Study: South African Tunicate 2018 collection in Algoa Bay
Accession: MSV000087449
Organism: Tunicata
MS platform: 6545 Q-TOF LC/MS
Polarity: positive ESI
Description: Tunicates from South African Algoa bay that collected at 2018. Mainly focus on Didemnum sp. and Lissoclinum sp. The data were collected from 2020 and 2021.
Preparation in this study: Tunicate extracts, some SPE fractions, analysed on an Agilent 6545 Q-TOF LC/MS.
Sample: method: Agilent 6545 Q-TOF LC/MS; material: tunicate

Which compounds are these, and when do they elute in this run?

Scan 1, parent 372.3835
55.054,31
56.051,37
57.071,264 C4H9+
58.070,79
71.086,216 C5H11+
74.060,1000 C3H8NO+
75.063,45
89.059,68
92.069,126
109.093,57
119.087,36
137.094,49
159.115,66
Scan 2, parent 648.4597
184.073,1000 C5H15NO4P+
185.075,54
648.460,329 C34H67NO8P+ (precursor)
Scan 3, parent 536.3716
55.054,842 C4H7+
57.033,112 C3H5O+
57.070,372 C4H9+
58.037,265
58.065,107 C3H8N+
60.081,468 C3H10N+
62.059,148 C2H8NO+
67.052,134
69.070,727 C5H9+
71.085,222 C5H11+
72.081,111 C4H10N+
79.055,175
83.086,101 C6H11+
85.051,131
86.097,854 C5H12N+
92.055,145
93.070,94 C7H9+
95.048,197 C6H7O+
98.984,411 H4O4P+
104.106,1000 C5H14NO+
109.102,198
112.049,197
121.100,176
124.999,268 C2H6O4P+
184.074,342 C5H15NO4P+
277.229,109
434.211,94
452.216,119
Scan 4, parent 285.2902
55.055,39
57.070,468 C4H9+
58.072,44
71.086,329 C5H11+
74.097,1000 C4H12N+
75.099,62
85.100,214 C6H13+
104.107,52 C5H14NO+
186.221,449 C12H28N+ loss of C5H9NO
187.226,61
285.290,297 C17H37N2O+ (precursor)
Scan 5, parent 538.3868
104.107,819 C5H14NO+
105.110,55
166.060,30
184.074,989 C5H15NO4P+
185.077,52
201.203,35
520.379,79
521.384,47
538.386,1000 C27H57NO7P+ (precursor)
Scan 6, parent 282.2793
55.019,76
55.054,1000 C4H7+
56.057,46
57.070,263 C4H9+
58.073,47
60.080,34
67.055,198 C5H7+
69.035,58
69.070,473 C5H9+
70.073,142
71.085,96 C5H11+
72.081,35
79.056,67
81.070,47 C6H9+
83.086,55 C6H11+
86.060,103 C4H8NO+
86.096,31
93.069,100 C7H9+
97.100,46
107.087,45
121.014,43
Scan 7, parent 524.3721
57.070,33
62.060,440 C2H8NO+
95.084,59
104.106,93
155.010,65 C3H8O5P+
216.061,49 C5H15NO6P+
352.358,49 C23H46NO+
383.352,1000 C24H47O3+
384.355,341
463.316,59 C24H48O6P+ loss of C2H7NO
506.359,32
524.374,77 C26H55NO7P+ (precursor)
Scan 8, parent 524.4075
57.071,37
60.080,104 C3H10N+
71.073,35
71.085,33
86.096,238 C5H12N+
104.107,1000 C5H14NO+
105.110,43
125.000,84 C2H6O4P+
166.062,57 C5H13NO3P+
184.073,329 C5H15NO4P+
185.076,34
Scan 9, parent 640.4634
171.137,1000 C10H19O2+
172.141,98
640.462,248 C32H66NO11+ (precursor)
Scan 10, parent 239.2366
55.054,361 C4H7+
56.056,31
57.070,1000 C4H9+
67.054,361 C5H7+
71.086,246 C5H11+
77.038,162
79.054,164 C6H7+
81.069,72 C6H9+
95.084,139
169.088,183
Scan 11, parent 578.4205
72.044,476 C3H6NO+
81.068,33
86.097,30
89.059,34
103.076,40
104.107,504 C5H14NO+
105.110,48
117.054,47 C5H9O3+
125.132,42 C9H17+
135.116,33
173.021,53 C3H10O6P+
184.072,1000 C5H15NO4P+
185.078,53
222.010,43
250.180,53 C15H24NO2+
277.016,35
420.380,36
437.241,41
439.373,130
473.268,31
477.381,49
519.278,69
521.275,50
534.444,247
535.446,44
560.400,32
561.305,37
578.417,713 C30H61NO7P+ (precursor)
Scan 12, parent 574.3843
86.096,92 C5H12N+
104.107,1000 C5H14NO+
105.110,61
146.982,48 C2H5NaO4P+
184.074,49
369.331,41
515.310,547 C25H49NaO7P+ loss of C3H9N
516.314,165
517.319,89
574.383,614 C28H58NNaO7P+ (precursor)

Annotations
1 (372.3835): C23H50NO2+; most likely C23H49NO2 as [M+H]+. No structure assigned. RT 5.6 min.
2 (648.4597): Level 3: PC 26:1 | C34H66NO8P | [M+H]+. Only the total of carbons and double bonds is known. RT 5.3 min.
3 (536.3716): Level 3: LPC 19:1 | C27H54NO7P | [M+H]+. RT 5.8 min.
4 (285.2902): C17H37N2O+; most likely C17H36N2O as [M+H]+. No structure assigned. Class: Organic carbonic acids and derivatives. RT 5.5 min.
Chance of each structure for C17H36N2O [M+H]+: 1-butyl-3-dodecylurea, CCCCCCCCCCCCNC(=O)NCCCC (0.19); not listed (0.81)
5 (538.3868): Fragments are those of a lysophosphatidylcholine. Mass fits LPC 19:0, C27H56NO7P, as [M+H]+. RT 5.1 min.
6 (282.2793): C18H36NO+; most likely C18H35NO as [M+H]+. No structure assigned. Class: Fatty Acyls. RT 6.3 min.
7 (524.3721): Level 3: LPE 21:0 | C26H54NO7P | [M+H]+. RT 6.0 min.
8 (524.4075): Composition C27H59NO6P+; not identified further. Class: Glycerophospholipids. RT 5.2 min.
9 (640.4634): C32H66NO11+; most likely C32H62O11 as [M+NH4]+. No structure assigned. Class: Fatty Acyls. RT 6.0 min.
Chance of each structure for C32H62O11 [M+NH4]+: CCCCCCCC(=O)OCCOCCOCCOCCOCCOCCOCCOCCOC(=O)CCCCCCC (0.49); CCCCCCCC(=O)OCCOCCOCCOCCOCCOCCOCCOCCOC(=O)C(CC)CCCC (0.05); not listed (0.46)
10 (239.2366): Composition C16H31O+; not identified further. RT 6.3 min.
11 (578.4205): Lipid: LPC 22:1 (C30H60NO7P, [M+H]+). Double-bond position and branching are not determined. RT 5.9 min.
12 (574.3843): C28H58NNaO7P+; most likely C28H58NO7P as [M+Na]+. No structure assigned. Class: Glycerophospholipids. RT 5.7 min.
